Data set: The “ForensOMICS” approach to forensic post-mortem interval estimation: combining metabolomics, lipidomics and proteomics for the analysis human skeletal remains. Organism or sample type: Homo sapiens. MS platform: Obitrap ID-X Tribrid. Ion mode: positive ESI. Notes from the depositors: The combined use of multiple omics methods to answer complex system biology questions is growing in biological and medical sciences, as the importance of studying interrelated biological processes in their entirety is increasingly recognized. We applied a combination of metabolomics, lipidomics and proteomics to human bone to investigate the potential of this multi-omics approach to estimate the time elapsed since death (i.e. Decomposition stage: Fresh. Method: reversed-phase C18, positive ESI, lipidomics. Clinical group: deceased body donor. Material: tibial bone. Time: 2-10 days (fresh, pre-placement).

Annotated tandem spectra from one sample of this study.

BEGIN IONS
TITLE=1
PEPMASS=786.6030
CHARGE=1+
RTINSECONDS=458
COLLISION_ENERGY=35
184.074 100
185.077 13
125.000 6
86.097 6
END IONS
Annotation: Composition C44H85NO8P+; not identified further. Class: Glycerophospholipids.
Peaks:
- 86.097 C5H12N+
- 125.000 C2H6O4P+
- 184.074 C5H15NO4P+

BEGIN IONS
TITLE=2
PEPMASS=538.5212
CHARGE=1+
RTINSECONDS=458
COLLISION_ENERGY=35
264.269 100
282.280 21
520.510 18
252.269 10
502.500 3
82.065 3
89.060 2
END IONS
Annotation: Cer 18:1;O2/16:0, C34H67NO3, [M+H]+; ceramide by its class-specific fragments.
Peaks:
- 252.269 C17H34N+
- 264.269 C18H34N+
- 282.280 C18H36NO+
- 520.510 C34H66NO2+ (loss of H2O)

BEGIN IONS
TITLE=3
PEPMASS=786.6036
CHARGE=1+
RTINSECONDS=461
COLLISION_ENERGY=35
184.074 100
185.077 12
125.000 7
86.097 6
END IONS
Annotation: Composition C44H85NO8P+; not identified further. Class: Glycerophospholipids.
Peaks:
- 86.097 C5H12N+
- 125.000 C2H6O4P+
- 184.074 C5H15NO4P+

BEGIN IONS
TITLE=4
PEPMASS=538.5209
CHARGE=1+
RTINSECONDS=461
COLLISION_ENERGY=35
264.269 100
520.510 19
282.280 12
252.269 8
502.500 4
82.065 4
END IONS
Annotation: Head-group and chain ions give ceramide: Cer 18:1;O2/16:0, C34H67NO3, [M+H]+.
Peaks:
- 252.269 C17H34N+
- 264.269 C18H34N+
- 282.280 C18H36NO+
- 502.500 C34H64NO+ (loss of 2 H2O)
- 520.510 C34H66NO2+ (loss of H2O)

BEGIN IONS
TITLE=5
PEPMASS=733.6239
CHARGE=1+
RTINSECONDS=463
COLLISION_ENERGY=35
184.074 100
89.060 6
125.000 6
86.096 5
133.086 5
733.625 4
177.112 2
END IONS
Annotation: C41H86N2O6P+; most likely C41H85N2O6P as [M+H]+. No structure assigned. Class: Sphingolipids.
Peaks:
- 86.096 C5H12N+
- 125.000 C2H6O4P+
- 184.074 C5H15NO4P+
- 733.625 C41H86N2O6P+ (precursor)

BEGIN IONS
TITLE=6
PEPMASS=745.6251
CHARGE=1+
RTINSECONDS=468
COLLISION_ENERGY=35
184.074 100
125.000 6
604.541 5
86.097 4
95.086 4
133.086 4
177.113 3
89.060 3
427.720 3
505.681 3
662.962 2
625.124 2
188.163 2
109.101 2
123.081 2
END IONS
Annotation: Fragments are those of a sphingomyelin. Mass fits SM 37:1;O2, C42H85N2O6P, as [M+H]+.
Peaks:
- 125.000 C2H6O4P+
- 184.074 C5H15NO4P+
- 604.541 C35H75NO4P+ (loss of C7H11NO2)

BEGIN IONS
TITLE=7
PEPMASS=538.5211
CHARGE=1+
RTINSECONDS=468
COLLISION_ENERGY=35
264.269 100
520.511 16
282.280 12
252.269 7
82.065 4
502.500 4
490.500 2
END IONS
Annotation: [M+H]+ of Cer 18:1;O2/16:0, C34H67NO3 (rule-based lipid annotation).
Peaks:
- 252.269 C17H34N+
- 264.269 C18H34N+
- 282.280 C18H36NO+
- 520.511 C34H66NO2+ (loss of H2O)

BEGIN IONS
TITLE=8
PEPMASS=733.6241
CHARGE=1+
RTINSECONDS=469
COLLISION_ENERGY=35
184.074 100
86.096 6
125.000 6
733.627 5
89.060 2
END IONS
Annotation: Fragments are those of a sphingomyelin. Mass fits SM 36:0;O2, C41H85N2O6P, as [M+H]+.
Peaks:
- 86.096 C5H12N+
- 125.000 C2H6O4P+
- 184.074 C5H15NO4P+
- 733.627 C41H86N2O6P+ (precursor)

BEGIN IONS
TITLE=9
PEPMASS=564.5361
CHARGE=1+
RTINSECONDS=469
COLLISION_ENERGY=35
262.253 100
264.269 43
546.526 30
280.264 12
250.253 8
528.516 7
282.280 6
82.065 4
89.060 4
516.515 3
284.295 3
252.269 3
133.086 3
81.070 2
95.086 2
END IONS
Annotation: Cer 36:2;O2, C36H69NO3, [M+H]+; ceramide by its class-specific fragments.
Peaks:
- 82.065 C5H8N+
- 250.253 C17H32N+
- 262.253 C18H32N+
- 264.269 C18H34N+
- 280.264 C18H34NO+
- 282.280 C18H36NO+
- 528.516 C36H66NO+ (loss of 2 H2O)
- 546.526 C36H68NO2+ (loss of H2O)

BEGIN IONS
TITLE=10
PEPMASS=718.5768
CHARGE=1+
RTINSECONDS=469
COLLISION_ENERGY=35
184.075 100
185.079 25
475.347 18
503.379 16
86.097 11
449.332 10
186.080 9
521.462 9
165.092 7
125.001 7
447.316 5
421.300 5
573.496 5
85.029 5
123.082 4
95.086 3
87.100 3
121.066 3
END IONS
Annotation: C40H81NO7P+; most likely C40H80NO7P as [M+H]+. No structure assigned. Class: Glycerophospholipids.
Peaks:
- 85.029 C4H5O2+
- 86.097 C5H12N+
- 184.075 C12H10NO+

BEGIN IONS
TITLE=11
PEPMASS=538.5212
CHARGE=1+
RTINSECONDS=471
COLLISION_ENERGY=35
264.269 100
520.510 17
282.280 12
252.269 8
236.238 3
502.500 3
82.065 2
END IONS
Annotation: [M+H]+ of Cer 18:1;O2/16:0, C34H67NO3 (rule-based lipid annotation).
Peaks:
- 252.269 C17H34N+
- 264.269 C18H34N+
- 282.280 C18H36NO+
- 520.510 C34H66NO2+ (loss of H2O)

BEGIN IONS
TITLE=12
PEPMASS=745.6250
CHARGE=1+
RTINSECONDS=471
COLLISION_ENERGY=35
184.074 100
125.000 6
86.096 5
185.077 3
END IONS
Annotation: C42H86N2O6P+; most likely C42H85N2O6P as [M+H]+. No structure assigned.
Peaks:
- 86.096 C5H12N+
- 125.000 C2H6O4P+
- 184.074 C5H15NO4P+

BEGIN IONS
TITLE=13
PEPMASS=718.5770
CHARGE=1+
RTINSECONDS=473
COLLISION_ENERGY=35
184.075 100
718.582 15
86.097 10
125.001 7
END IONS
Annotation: C40H81NO7P+; most likely C40H80NO7P as [M+H]+. No structure assigned. Class: Glycerophospholipids.
Peaks:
- 86.097 C5H12N+
- 184.075 C12H10NO+
- 718.582 C40H81NO7P+ (precursor)

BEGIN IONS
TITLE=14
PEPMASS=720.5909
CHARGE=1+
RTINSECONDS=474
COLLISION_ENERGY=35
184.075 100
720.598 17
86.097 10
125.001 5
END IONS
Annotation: Composition C40H83NO7P+; not identified further. Class: Glycerophospholipids.
Peaks:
- 86.097 C5H12N+
- 184.075 C12H10NO+
- 720.598 C40H83NO7P+ (precursor)

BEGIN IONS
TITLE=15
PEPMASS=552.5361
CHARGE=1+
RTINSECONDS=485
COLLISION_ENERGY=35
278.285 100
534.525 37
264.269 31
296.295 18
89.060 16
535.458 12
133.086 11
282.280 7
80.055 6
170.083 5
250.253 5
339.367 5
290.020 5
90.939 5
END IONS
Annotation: Lipid: Cer 35:1;O2 (C35H69NO3, [M+H]+).
Peaks:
- 250.253 C17H32N+
- 264.269 C18H34N+
- 278.285 C19H36N+
- 282.280 C18H36NO+
- 296.295 C19H38NO+
- 534.525 C35H68NO2+ (loss of H2O)

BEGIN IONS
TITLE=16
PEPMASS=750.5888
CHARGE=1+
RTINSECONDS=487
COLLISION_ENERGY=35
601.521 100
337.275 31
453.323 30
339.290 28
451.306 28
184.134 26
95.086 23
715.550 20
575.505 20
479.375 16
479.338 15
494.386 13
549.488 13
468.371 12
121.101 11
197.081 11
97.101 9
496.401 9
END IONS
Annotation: Composition C44H80NO8+; not identified further. Class: Glycerolipids.
Peaks:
- 95.086 C7H11+
- 97.101 C7H13+
- 184.134 C10H18NO2+
- 197.081 C10H13O4+
- 337.275 C21H37O3+
- 339.290 C21H39O3+
- 451.306 C26H43O6+
- 453.323 C26H45O6+
- 479.338 C28H47O6+
- 479.375 C29H51O5+
- 494.386 C29H52NO5+
- 496.401 C29H54NO5+
- 549.488 C35H65O4+
- 575.505 C37H67O4+ (loss of C7H13NO4)
- 601.521 C39H69O4+ (loss of C5H11NO4)
- 715.550 C44H75O7+ (loss of H2O + NH3)

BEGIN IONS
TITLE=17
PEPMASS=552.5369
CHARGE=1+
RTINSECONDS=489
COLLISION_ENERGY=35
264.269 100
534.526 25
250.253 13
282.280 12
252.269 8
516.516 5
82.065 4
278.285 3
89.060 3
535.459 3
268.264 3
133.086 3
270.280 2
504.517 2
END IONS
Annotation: Lipid: Cer 18:1;O2/17:0 (C35H69NO3, [M+H]+).
Peaks:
- 250.253 C17H32N+
- 252.269 C17H34N+
- 264.269 C18H34N+
- 282.280 C18H36NO+
- 516.516 C35H66NO+ (loss of 2 H2O)
- 534.526 C35H68NO2+ (loss of H2O)

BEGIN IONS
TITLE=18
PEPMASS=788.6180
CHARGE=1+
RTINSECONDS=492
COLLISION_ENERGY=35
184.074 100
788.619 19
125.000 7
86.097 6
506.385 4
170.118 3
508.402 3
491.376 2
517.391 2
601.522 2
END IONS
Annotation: phosphatidylcholine; PC 36:1; C44H86NO8P; [M+H]+.
Peaks:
- 86.097 C5H12N+
- 125.000 C2H6O4P+
- 184.074 C5H15NO4P+
- 788.619 C44H87NO8P+ (precursor)

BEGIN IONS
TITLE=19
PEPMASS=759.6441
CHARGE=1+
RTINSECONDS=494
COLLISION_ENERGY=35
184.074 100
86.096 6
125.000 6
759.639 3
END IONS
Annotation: C43H88N2O6P+; most likely C43H87N2O6P as [M+H]+. No structure assigned. Class: Sphingolipids.
Peaks:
- 86.096 C5H12N+
- 125.000 C2H6O4P+
- 184.074 C5H15NO4P+
- 759.639 C43H88N2O6P+ (precursor)

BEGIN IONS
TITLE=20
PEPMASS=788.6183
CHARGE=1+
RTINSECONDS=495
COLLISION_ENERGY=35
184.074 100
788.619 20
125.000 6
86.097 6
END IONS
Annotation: Lipid PC 36:1 (C44H86NO8P, [M+H]+); chains and positions are not fixed.
Peaks:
- 86.097 C5H12N+
- 125.000 C2H6O4P+
- 184.074 C5H15NO4P+
- 788.619 C44H87NO8P+ (precursor)

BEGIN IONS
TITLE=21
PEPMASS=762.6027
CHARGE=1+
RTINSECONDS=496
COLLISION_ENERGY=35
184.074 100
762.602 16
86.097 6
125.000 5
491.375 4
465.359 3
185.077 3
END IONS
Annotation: Level 3: PC 34:0 | C42H84NO8P | [M+H]+.
Peaks:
- 86.097 C5H12N+
- 125.000 C2H6O4P+
- 184.074 C5H15NO4P+
- 762.602 C42H85NO8P+ (precursor)

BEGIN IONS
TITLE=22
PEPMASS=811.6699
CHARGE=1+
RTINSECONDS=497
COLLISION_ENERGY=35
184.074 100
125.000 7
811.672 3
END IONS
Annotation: sphingomyelin; SM 42:3;O2; C47H91N2O6P; [M+H]+.
Peaks:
- 125.000 C2H6O4P+
- 184.074 C5H15NO4P+
- 811.672 C47H92N2O6P+ (precursor)

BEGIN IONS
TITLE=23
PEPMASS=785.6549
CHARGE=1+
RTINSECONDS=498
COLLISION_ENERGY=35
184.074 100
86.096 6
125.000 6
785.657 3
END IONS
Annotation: Lipid SM 40:2;O2 (C45H89N2O6P, [M+H]+); chains and positions are not fixed.
Peaks:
- 86.096 C5H12N+
- 125.000 C2H6O4P+
- 184.074 C5H15NO4P+
- 785.657 C45H90N2O6P+ (precursor)

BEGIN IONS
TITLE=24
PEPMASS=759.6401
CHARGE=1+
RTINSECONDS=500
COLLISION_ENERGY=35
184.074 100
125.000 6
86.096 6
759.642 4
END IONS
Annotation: C43H88N2O6P+; most likely C43H87N2O6P as [M+H]+. No structure assigned. Class: Sphingolipids.
Peaks:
- 86.096 C5H12N+
- 125.000 C2H6O4P+
- 184.074 C5H15NO4P+
- 759.642 C43H88N2O6P+ (precursor)

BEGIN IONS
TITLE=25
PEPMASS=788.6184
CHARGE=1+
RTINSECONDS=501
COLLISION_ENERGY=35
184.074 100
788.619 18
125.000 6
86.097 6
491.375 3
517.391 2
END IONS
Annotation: phosphatidylcholine; PC 36:1; C44H86NO8P; [M+H]+.
Peaks:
- 86.097 C5H12N+
- 125.000 C2H6O4P+
- 184.074 C5H15NO4P+
- 788.619 C44H87NO8P+ (precursor)

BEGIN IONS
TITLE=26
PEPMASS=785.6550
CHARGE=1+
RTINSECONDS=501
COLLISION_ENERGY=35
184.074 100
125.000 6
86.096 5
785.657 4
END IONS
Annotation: Lipid SM 40:2;O2 (C45H89N2O6P, [M+H]+); chains and positions are not fixed.
Peaks:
- 86.096 C5H12N+
- 125.000 C2H6O4P+
- 184.074 C5H15NO4P+
- 785.657 C45H90N2O6P+ (precursor)

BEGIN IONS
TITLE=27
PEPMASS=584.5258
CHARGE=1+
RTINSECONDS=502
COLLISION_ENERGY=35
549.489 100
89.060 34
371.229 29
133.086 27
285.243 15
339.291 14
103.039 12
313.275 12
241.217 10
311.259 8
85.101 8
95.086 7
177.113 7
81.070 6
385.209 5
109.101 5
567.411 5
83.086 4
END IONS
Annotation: C35H70NO5+; most likely C35H66O5 as [M+NH4]+. No structure assigned. Class: Glycerolipids.
Peaks:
- 81.070 C6H9+
- 83.086 C6H11+
- 85.101 C6H13+
- 95.086 C7H11+
- 103.039 C4H7O3+
- 109.101 C8H13+
- 241.217 C15H29O2+
- 285.243 C17H33O3+
- 311.259 C19H35O3+
- 313.275 C19H37O3+
- 339.291 C21H39O3+
- 549.489 C35H65O4+ (loss of H2O + NH3)

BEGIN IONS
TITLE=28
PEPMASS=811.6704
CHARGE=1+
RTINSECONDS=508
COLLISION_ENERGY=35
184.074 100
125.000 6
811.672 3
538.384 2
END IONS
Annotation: Level 3: SM 42:3;O2 | C47H91N2O6P | [M+H]+.
Peaks:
- 125.000 C2H6O4P+
- 184.074 C5H15NO4P+
- 811.672 C47H92N2O6P+ (precursor)

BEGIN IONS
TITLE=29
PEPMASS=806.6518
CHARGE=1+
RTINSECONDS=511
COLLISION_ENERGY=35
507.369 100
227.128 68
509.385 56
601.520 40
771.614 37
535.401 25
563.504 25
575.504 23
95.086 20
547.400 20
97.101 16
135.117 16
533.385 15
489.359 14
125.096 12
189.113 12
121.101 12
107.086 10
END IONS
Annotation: Tentative composition C48H88NO8+.
Peaks:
- 95.086 C7H11+
- 97.101 C7H13+
- 107.086 C8H11+
- 125.096 C8H13O+
- 189.113 C9H17O4+
- 227.128 C12H19O4+
- 489.359 C30H49O5+
- 507.369 C30H51O6+
- 509.385 C30H53O6+
- 533.385 C32H53O6+
- 535.401 C32H55O6+
- 547.400 C33H55O6+
- 563.504 C36H67O4+
- 575.504 C37H67O4+
- 601.520 C39H69O4+
- 771.614 C48H83O7+ (loss of H2O + NH3)
